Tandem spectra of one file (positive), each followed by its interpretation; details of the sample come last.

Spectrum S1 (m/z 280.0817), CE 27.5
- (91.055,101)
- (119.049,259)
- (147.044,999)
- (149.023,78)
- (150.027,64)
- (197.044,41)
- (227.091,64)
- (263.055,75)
The ion is C13H14NO6+.

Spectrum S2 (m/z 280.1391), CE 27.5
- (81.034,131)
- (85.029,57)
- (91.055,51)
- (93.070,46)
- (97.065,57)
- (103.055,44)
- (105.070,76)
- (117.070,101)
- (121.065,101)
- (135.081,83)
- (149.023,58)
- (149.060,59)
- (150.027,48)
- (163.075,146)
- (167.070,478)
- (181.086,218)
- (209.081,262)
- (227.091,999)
Ion C11H22NO7+, likely [M+NH4]+ of C11H18O7; structure open.

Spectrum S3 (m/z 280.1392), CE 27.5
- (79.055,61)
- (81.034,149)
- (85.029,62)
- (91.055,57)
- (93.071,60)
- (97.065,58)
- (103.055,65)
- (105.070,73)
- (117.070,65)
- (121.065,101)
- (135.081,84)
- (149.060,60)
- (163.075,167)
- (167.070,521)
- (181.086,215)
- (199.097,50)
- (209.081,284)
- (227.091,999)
Ion C11H22NO7+, likely [M+NH4]+ of C11H18O7; structure open.

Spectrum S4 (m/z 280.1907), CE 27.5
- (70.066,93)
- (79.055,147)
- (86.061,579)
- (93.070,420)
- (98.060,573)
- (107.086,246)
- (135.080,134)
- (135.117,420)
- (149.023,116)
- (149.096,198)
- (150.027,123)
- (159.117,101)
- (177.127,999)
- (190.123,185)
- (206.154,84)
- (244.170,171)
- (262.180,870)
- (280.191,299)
The ion is C16H26NO3+.

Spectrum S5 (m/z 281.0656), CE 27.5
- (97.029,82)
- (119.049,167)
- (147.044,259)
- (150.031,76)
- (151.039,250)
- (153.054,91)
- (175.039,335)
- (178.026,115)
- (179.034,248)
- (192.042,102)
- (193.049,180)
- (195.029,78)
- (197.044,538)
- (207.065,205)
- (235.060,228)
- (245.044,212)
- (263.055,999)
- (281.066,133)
Ion C13H13O7+, likely [M+H]+ of C13H12O7; structure open.

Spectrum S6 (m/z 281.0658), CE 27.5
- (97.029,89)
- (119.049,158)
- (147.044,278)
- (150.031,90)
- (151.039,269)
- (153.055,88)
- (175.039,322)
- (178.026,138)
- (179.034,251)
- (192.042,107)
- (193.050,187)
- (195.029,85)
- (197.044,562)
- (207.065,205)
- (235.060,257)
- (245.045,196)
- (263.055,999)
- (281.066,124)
Ion C13H13O7+, likely [M+H]+ of C13H12O7; structure open.

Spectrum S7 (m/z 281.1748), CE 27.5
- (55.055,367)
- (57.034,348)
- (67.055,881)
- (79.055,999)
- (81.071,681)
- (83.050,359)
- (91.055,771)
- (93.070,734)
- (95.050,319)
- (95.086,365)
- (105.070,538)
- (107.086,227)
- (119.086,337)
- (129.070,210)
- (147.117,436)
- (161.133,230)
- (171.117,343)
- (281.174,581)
The ion is C16H25O4+.

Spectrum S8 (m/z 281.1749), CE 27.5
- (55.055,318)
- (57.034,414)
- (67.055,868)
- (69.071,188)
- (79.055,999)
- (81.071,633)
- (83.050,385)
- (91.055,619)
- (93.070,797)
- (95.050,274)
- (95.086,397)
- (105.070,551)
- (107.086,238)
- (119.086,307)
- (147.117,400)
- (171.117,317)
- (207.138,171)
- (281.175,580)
The ion is C16H25O4+.

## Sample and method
Source given for the study: Ardisia japonica
MS platform: Q Exactive
Study: Reference metabolome of Ardisia japonica, several tissues, redundant spectra removed
